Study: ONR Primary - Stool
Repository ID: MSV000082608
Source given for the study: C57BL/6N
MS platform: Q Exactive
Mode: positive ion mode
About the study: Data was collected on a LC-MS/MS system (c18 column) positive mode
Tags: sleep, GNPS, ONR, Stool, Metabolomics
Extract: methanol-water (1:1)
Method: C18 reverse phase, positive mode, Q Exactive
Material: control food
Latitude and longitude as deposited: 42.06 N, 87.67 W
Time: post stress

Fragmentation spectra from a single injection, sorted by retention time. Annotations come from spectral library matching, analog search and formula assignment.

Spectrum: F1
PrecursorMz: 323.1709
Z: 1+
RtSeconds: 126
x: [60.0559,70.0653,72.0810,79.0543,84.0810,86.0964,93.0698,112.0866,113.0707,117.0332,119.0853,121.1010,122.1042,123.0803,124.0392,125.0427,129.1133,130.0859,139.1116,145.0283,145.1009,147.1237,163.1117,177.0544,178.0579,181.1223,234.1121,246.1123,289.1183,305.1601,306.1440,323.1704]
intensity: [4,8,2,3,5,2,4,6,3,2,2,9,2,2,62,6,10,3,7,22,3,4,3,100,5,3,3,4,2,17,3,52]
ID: Ion C15H23N4O4+, likely [M+H]+ of C15H22N4O4; structure open. Class: Cinnamic acids and derivatives.
Possible structures for C15H22N4O4 [M+H]+ (probability): COc1cc(C=CC(=O)NCCC(O)CNC(=N)N)ccc1O (in silico) 14%; not listed 86%
Peaks: 323.1704 C15H23N4O4+ precursor; 305.1601 C15H21N4O3+ (H2O lost); 177.0544 C10H9O3+ (C5H14N4O lost); 147.1237 C5H15N4O+ (C10H8O3 lost); 145.0283 C9H5O2+ (C6H18N4O2 lost); 139.1116 C9H15O+ (C6H8N4O3 lost); 129.1133 C5H13N4+ (C10H10O4 lost); 124.0392 C6H6NO2+ (C9H17N3O2 lost); 121.1010 C9H13+; 112.0866 C5H10N3+; 93.0698 C7H9+; 84.0810 C5H10N+; 70.0653 C4H8N+

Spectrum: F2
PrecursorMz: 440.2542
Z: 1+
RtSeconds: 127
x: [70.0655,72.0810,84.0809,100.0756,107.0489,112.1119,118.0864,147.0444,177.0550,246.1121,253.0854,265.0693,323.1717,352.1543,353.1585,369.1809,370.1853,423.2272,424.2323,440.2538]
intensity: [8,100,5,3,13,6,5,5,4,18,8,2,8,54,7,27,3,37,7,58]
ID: Formula only (level 4): ion C25H34N3O4+; adduct uncertain.
Peaks: 440.2538 C25H34N3O4+ precursor; 423.2272 C25H31N2O4+ (NH3 lost); 369.1809 C21H25N2O4+ (C4H9N lost); 352.1543 C21H22NO4+ (C4H12N2 lost); 253.0854 C16H13O3+ (C9H21N3O lost); 246.1121 C14H16NO3+ (C11H18N2O lost); 177.0550 C10H9O3+; 147.0444 C9H7O2+; 118.0864 C5H12NO2+; 112.1119 C7H14N+; 107.0489 C7H7O+; 84.0809 C5H10N+; 72.0810 C4H10N+; 70.0655 C4H8N+

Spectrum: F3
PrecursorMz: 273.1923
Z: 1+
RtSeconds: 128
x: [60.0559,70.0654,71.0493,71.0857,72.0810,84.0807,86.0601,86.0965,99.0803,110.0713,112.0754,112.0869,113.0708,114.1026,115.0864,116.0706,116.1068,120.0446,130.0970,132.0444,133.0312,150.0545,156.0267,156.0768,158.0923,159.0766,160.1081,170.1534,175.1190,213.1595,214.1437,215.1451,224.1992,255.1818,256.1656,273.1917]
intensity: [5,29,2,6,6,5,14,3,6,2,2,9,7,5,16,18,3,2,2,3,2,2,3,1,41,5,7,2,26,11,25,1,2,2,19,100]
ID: [M+H]+ of C12H24N4O3. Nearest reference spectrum Arg-C6:0, CCCCCC(=O)NC(CCCN=C(N)N)C(=O)O; the fit is partial, so an isomer is as likely.
Peaks: 273.1917 C12H25N4O3+ precursor; 256.1656 C12H22N3O3+ (NH3 lost); 214.1437 C11H20NO3+ (CH5N3 lost); 213.1595 C11H21N2O2+ (CH4N2O lost); 175.1190 C6H15N4O2+ (C6H10O lost); 170.1534 C10H20NO+ (C2H5N3O2 lost); 159.0766 C6H11N2O3+ (C6H14N2 lost); 158.0923 C6H12N3O2+ (C6H13NO lost); 130.0970 C5H12N3O+ (C7H13NO2 lost); 116.1068 C6H14NO+ (C6H11N3O2 lost); 116.0706 C5H10NO2+ (C7H15N3O lost); 115.0864 C5H11N2O+ (C7H14N2O2 lost); 114.1026 C5H12N3+ (C7H13NO3 lost); 113.0708 C5H9N2O+ (C7H16N2O2 lost); 112.0869 C5H10N3+ (C7H15NO3 lost); 99.0803 C6H11O+ (C6H14N4O2 lost); 86.0601 C4H8NO+ (C8H17N3O2 lost); 72.0810 C4H10N+; 71.0857 C5H11+; 71.0493 C4H7O+; 70.0654 C4H8N+

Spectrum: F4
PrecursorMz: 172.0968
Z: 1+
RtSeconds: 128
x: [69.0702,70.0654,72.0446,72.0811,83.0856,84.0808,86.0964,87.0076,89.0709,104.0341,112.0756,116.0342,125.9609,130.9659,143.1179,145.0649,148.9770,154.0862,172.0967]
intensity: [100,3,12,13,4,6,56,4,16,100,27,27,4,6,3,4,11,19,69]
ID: Ion formula C8H14NO3+; adduct and structure open.
Peaks: 172.0967 C8H14NO3+ precursor; 154.0862 C8H12NO2+ (H2O lost); 116.0342 C4H6NO3+ (C4H8 lost); 112.0756 C6H10NO+ (C2H4O2 lost); 104.0341 C3H6NO3+ (C5H8 lost); 87.0076 C3H3O3+ (C5H11N lost); 86.0964 C5H12N+ (C3H2O3 lost); 84.0808 C5H10N+ (C3H4O3 lost); 72.0811 C4H10N+ (C4H4O3 lost); 72.0446 C3H6NO+ (C5H8O2 lost); 69.0702 C5H9+ (C3H5NO3 lost)

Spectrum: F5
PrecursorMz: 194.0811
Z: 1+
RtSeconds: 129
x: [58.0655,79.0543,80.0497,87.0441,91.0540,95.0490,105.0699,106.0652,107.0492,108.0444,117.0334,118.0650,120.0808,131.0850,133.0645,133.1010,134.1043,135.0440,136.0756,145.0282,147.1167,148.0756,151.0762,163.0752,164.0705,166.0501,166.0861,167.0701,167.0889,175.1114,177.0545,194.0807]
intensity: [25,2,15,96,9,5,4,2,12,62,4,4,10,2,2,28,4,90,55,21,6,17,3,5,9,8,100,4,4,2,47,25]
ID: Ion formula C10H12NO3+; adduct and structure open.
Possible structures (probability): 4-[2-formyl-5-(hydroxymethyl)pyrrol-1-yl]butanoic acid, O=Cc1ccc(CO)n1CCCC(=O)O as [M+H-H2O]+ 49%; CCC1C(=O)OCc2ccc(C=O)n21 as [M+H]+ 9%; not listed 42%
Peaks: 194.0807 C10H12NO3+ precursor; 177.0545 C10H9O3+ (NH3 lost); 166.0861 C9H12NO2+ (CO lost); 166.0501 C8H8NO3+ (C2H4 lost); 164.0705 C9H10NO2+ (CH2O lost); 148.0756 C9H10NO+ (CH2O2 lost); 145.0282 C9H5O2+ (CH7NO lost); 136.0756 C8H10NO+ (C2H2O2 lost); 135.0440 C8H7O2+ (C2H5NO lost); 120.0808 C8H10N+ (C2H2O3 lost); 117.0334 C8H5O+ (C2H7NO2 lost); 108.0444 C6H6NO+ (C4H6O2 lost); 107.0492 C7H7O+ (C3H5NO2 lost); 95.0490 C6H7O+ (C4H5NO2 lost); 91.0540 C7H7+ (C3H5NO3 lost); 87.0441 C4H7O2+ (C6H5NO lost); 80.0497 C5H6N+ (C5H6O3 lost); 58.0655 C3H8N+ (C7H4O3 lost)

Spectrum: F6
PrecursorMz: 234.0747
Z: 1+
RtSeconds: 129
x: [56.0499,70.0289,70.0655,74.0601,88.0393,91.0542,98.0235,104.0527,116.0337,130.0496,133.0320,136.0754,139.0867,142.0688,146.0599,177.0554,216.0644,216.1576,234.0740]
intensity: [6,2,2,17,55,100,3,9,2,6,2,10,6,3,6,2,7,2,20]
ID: Formula only (level 4): ion C12H12NO4+; adduct uncertain.
Peaks: 234.0740 C12H12NO4+ precursor; 216.0644 C12H10NO3+ (H2O lost); 146.0599 C9H8NO+ (C3H4O3 lost); 136.0754 C8H10NO+ (C4H2O3 lost); 130.0496 C5H8NO3+ (C7H4O lost); 91.0542 C7H7+ (C5H5NO4 lost); 88.0393 C3H6NO2+ (C9H6O2 lost); 56.0499 C3H6N+ (C9H6O4 lost)

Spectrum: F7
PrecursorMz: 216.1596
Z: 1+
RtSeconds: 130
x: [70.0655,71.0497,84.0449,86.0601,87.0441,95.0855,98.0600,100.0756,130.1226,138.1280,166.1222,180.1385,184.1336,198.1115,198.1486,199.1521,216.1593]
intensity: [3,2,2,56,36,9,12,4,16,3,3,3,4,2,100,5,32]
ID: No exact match. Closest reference: a known compound, CCCCCC(O)C=CCNCCCC(=O)O ([M+H]+ 244.1907), shifted by -28.0313 (-C2H4). Formula C11H21NO3, [M+H]+. Treat the relationship as a lead only.
Peaks: 216.1593 C11H22NO3+ precursor; 198.1486 C11H20NO2+ (H2O lost); 180.1385 C11H18NO+ (2 H2O lost); 98.0600 C5H8NO+ (C6H14O2 lost); 95.0855 C7H11+ (C4H11NO3 lost); 87.0441 C4H7O2+ (C7H15NO lost); 86.0601 C4H8NO+ (C7H14O2 lost); 84.0449 C4H6NO+ (C7H16O2 lost); 71.0497 C4H7O+ (C7H15NO2 lost); 70.0655 C4H8N+ (C7H14O3 lost)

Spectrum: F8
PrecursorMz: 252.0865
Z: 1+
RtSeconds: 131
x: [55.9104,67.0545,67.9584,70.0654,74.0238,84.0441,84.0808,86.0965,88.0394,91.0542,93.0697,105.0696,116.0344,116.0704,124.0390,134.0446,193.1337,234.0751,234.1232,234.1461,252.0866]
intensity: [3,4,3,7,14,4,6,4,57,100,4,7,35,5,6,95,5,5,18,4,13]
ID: Level 2: Phenylacetylaspartic acid | C12H13NO5 | [M+H]+ | c1cccc(CC(=O)NC(CC(=O)O)C(=O)O)c1. Class: Organic acids and derivatives > Carboxylic acids and derivatives.
Peaks: 252.0866 C12H14NO5+ precursor; 234.0751 C12H12NO4+ (H2O lost); 134.0446 C4H8NO4+ from *NC(CC(=O)O)C(=O)O; 116.0344 C4H6NO3+ (C8H8O2 lost); 91.0542 C7H7+ benzyl/tropylium; 88.0394 C3H6NO2+ (C9H8O3 lost); 74.0238 C2H4NO2+ (C10H10O3 lost)

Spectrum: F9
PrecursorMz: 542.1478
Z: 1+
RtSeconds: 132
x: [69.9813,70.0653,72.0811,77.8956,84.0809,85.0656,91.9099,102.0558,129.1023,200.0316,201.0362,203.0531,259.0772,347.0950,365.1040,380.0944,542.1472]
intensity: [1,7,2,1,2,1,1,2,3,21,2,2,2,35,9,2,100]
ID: Ion C21H29NNaO14+, likely [M+Na]+ of C21H29NO14; structure open.
Possible structures for C21H29NO14 [M+Na]+ (probability): COc1ccc2c(c1)OC(OC1OC(COC3OC(CO)C(O)C(O)C3O)C(O)C(O)C1O)C(=O)N2 (in silico) 15%; O=C1C(COC2OC(COC3OC(CO)C(O)C(O)C3O)C(O)C(O)C2O)Oc2ccccc2N1O (in silico) 3%; not listed 82%
Peaks: 542.1472 C21H29NNaO14+ precursor; 380.0944 C15H19NNaO9+ (C6H10O5 lost); 365.1040 C12H22NaO11+ (C9H7NO3 lost); 347.0950 C12H20NaO10+ (C9H9NO4 lost); 203.0531 C6H12NaO6+; 200.0316 C9H7NNaO3+; 102.0558 C4H8NO2+; 84.0809 C5H10N+; 72.0811 C4H10N+; 70.0653 C4H8N+

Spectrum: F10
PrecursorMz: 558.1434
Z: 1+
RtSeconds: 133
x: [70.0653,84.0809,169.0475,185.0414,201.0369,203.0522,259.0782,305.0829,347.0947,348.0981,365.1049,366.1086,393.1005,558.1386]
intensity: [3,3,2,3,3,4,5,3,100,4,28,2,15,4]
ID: Ion C21H29NNaO15+, likely [M+Na]+ of C21H29NO15; structure open.
Possible structures for C21H29NO15 [M+Na]+ (probability): COc1ccc2c(c1)OC(OC1OC(COC3OC(CO)C(O)C(O)C3O)C(O)C(O)C1O)C(=O)N2O (in silico) 7%; COc1ccc2c(c1)OC(OC1OC(CO)C(OC3OC(CO)C(O)C(O)C3O)C(O)C1O)C(=O)N2O (in silico) 5%; not listed 88%
Peaks: 558.1386 C21H29NNaO15+ precursor; 393.1005 C13H22NaO12+ (C8H7NO3 lost); 365.1049 C12H22NaO11+ (C9H7NO4 lost); 347.0947 C12H20NaO10+; 259.0782 C9H16NaO7+

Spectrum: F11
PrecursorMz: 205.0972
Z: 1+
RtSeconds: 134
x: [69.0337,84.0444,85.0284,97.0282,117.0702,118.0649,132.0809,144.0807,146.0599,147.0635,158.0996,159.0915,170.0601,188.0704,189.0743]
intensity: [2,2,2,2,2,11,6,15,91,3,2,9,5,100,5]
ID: [M+H]+ of Tryptophan (C11H12N2O2); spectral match. NC(Cc1c[nH]c2ccccc12)C(=O)O Alternative with the same formula: O=C(O)CNCc1c[nH]c2ccccc12. Belongs to Indoles and derivatives.
Peaks: 188.0704 C11H10NO2+ (NH3 lost); 170.0601 C11H8NO+ (H2O + NH3 lost); 159.0915 C10H11N2+ (CH2O2 lost); 146.0599 C9H8NO+ (C2H5NO lost); 144.0807 C10H10N+ (CH3NO2 lost); 132.0809 C9H10N+ (C2H3NO2 lost); 118.0649 C8H8N+ (C3H5NO2 lost)

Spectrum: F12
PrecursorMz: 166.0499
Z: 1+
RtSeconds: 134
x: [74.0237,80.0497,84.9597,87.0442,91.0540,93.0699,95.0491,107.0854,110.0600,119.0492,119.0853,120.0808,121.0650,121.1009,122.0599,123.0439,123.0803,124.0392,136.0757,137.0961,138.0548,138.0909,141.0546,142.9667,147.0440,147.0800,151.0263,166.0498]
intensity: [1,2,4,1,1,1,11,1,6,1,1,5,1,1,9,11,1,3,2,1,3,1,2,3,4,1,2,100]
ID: Ion formula C8H8NO3+; adduct and structure open. May be an in-source fragment.
Peaks: 166.0498 C8H8NO3+ precursor; 151.0263 C7H5NO3+•; 138.0548 C7H8NO2+ (CO lost); 124.0392 C6H6NO2+ (C2H2O lost); 123.0439 C7H7O2+ (HNCO lost); 122.0599 C7H8NO+ (CO2 lost); 110.0600 C6H8NO+ (C2O2 lost); 95.0491 C6H7O+ (C2HNO2 lost); 91.0540 C7H7+ (CHNO3 lost); 80.0497 C5H6N+ (C3H2O3 lost); 74.0237 C2H4NO2+ (C6H4O lost)

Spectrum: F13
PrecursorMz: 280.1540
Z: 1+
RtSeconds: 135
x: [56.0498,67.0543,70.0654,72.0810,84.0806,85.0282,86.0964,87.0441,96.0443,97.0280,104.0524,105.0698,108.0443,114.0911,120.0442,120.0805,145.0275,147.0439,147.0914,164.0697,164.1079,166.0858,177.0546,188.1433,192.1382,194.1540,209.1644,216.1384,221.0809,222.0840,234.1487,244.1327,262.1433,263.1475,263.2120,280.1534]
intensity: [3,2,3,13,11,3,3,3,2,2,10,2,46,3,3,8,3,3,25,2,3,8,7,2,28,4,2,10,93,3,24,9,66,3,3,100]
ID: Ion formula C15H22NO4+; adduct and structure open.
Peaks: 280.1534 C15H22NO4+ precursor; 262.1433 C15H20NO3+ (H2O lost); 244.1327 C15H18NO2+ (2 H2O lost); 234.1487 C14H20NO2+ (CH2O2 lost); 221.0809 C12H13O4+ (C3H9N lost); 216.1384 C14H18NO+ (CH2O2 + H2O lost); 194.1540 C12H20NO+ (C3H2O3 lost); 192.1382 C12H18NO+ (C3H4O3 lost); 177.0546 C10H9O3+ (C5H13NO lost); 166.0858 C9H12NO2+ (C6H10O2 lost); 120.0805 C8H10N+ (C7H12O4 lost); 108.0443 C6H6NO+ (C9H16O3 lost); 84.0806 C5H10N+ (C10H12O4 lost); 72.0810 C4H10N+

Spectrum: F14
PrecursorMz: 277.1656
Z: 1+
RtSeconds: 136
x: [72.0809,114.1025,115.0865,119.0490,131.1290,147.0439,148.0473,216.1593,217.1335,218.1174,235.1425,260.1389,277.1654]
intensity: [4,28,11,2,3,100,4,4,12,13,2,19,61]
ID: Formula C14H20N4O2, ion [M+H]+. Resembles Coumaroyl agmatine (NC(N)=NCCCCNC(=O)C=Cc1ccc(O)cc1) but not peak for peak; possibly an isomer. (Phenylpropanoids and polyketides > Cinnamic acids and derivatives).
Peaks: 277.1654 C14H21N4O2+ precursor; 260.1389 C14H18N3O2+ (NH3 lost); 218.1174 C13H16NO2+ (CH5N3 lost); 217.1335 C13H17N2O+ (CH4N2O lost); 147.0439 C9H7O2+ (C5H14N4 lost); 131.1290 C5H15N4+ (C9H6O2 lost); 119.0490 C8H7O+ (C6H14N4O lost); 115.0865 C5H11N2O+ (C9H10N2O lost); 114.1025 C5H12N3+ (C9H9NO2 lost); 72.0809 C4H10N+

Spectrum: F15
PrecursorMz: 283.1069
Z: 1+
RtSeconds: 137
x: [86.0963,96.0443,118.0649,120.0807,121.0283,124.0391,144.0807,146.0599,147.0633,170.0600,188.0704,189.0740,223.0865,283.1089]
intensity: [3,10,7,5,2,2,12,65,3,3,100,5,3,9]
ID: Ion formula C16H15N2O3+; adduct and structure open.
Possible structures for C16H15N2O3 [M]+ (probability): O=C(O)C(Cc1c[nH]c2ccccc12)[n+]1cccc(O)c1 (in silico) 23%; not listed 77%
Peaks: 283.1089 C16H15N2O3+ precursor; 188.0704 C11H10NO2+ (C5H5NO lost); 146.0599 C9H8NO+ (C7H7NO2 lost); 144.0807 C10H10N+ (C6H5NO3 lost); 120.0807 C8H10N+ (C8H5NO3 lost); 118.0649 C8H8N+ (C8H7NO3 lost); 96.0443 C5H6NO+ (C11H9NO2 lost)

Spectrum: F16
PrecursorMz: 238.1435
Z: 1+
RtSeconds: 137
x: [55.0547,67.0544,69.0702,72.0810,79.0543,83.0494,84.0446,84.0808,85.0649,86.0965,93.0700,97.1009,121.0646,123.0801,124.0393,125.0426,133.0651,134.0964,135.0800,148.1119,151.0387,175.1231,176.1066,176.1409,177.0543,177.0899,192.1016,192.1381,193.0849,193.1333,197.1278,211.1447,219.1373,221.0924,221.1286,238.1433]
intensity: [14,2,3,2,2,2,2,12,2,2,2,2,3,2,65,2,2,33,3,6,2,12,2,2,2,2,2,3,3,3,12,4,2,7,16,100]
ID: Ion formula C13H20NO3+; adduct and structure open.
Possible structures for C13H19NO3 [M+H]+ (probability): CCCC(C)(CO)COC(=O)c1cccnc1 (in silico) 11%; CCC1(CC)OC1CCN1C(=O)C=C(C)C1=O 4%; not listed 85%
Peaks: 238.1433 C13H20NO3+ precursor; 192.1381 C12H18NO+ (CH2O2 lost); 148.1119 C10H14N+ (C3H6O3 lost); 135.0800 C9H11O+ (C4H9NO2 lost); 134.0964 C9H12N+ (C4H8O3 lost); 124.0393 C6H6NO2+ (C7H14O lost); 121.0646 C8H9O+ (C5H11NO2 lost); 84.0808 C5H10N+ (C8H10O3 lost); 69.0702 C5H9+ (C8H11NO3 lost); 55.0547 C4H7+ (C9H13NO3 lost)

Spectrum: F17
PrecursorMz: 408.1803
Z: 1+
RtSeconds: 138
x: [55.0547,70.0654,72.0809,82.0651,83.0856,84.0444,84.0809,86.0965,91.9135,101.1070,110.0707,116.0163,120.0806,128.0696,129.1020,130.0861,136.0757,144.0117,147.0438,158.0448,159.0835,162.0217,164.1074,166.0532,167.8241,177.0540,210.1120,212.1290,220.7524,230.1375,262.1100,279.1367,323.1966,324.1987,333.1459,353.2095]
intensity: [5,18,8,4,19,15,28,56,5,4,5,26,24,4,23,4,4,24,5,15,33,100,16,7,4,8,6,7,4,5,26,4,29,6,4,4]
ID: Ion C16H30N3O7S+, likely [M+H]+ of C16H29N3O7S; structure open. Class: Carboxylic acids and derivatives.
Peaks: 279.1367 C11H23N2O4S+ (C5H7NO3 lost); 262.1100 C11H20NO4S+ (C5H10N2O3 lost); 230.1375 C11H20NO4+ (C5H10N2O3S lost); 210.1120 C11H16NO3+ (C5H14N2O4S lost); 177.0540 C10H9O3+; 166.0532 C5H12NO3S+; 164.1074 C10H14NO+; 162.0217 C5H8NO3S+; 159.0835 C8H15OS+; 158.0448 C6H8NO4+; 147.0438 C9H7O2+; 144.0117 C5H6NO2S+; 136.0757 C8H10NO+; 130.0861 C6H12NO2+; 129.1020 C6H13N2O+; 128.0696 C6H10NO2+; 120.0806 C8H10N+; 116.0163 C4H6NOS+; 110.0707 C5H8N3+; 86.0965 C5H12N+; 84.0809 C5H10N+; 84.0444 C4H6NO+; 83.0856 C6H11+; 72.0809 C4H10N+; 70.0654 C4H8N+; 55.0547 C4H7+

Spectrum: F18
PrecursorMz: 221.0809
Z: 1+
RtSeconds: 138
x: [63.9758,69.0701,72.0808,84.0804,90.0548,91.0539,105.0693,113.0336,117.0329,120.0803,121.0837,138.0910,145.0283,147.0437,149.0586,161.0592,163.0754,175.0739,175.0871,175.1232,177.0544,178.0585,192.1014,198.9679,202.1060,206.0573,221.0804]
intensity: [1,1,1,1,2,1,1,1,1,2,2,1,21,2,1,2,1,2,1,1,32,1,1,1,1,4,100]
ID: Ion formula C12H13O4+; adduct and structure open. Class: Cinnamic acids and derivatives. Co-elutes with F13, which gives this ion as a fragment: possibly formed in the source.
Peaks: 221.0804 C12H13O4+ precursor; 206.0573 C11H10O4+•; 177.0544 C10H9O3+ (C2H4O lost); 163.0754 C10H11O2+ (C2H2O2 lost); 161.0592 C10H9O2+ (C2H4O2 lost); 147.0437 C9H7O2+ (C3H6O2 lost); 145.0283 C9H5O2+ (C3H8O2 lost); 69.0701 C5H9+ (C7H4O4 lost)
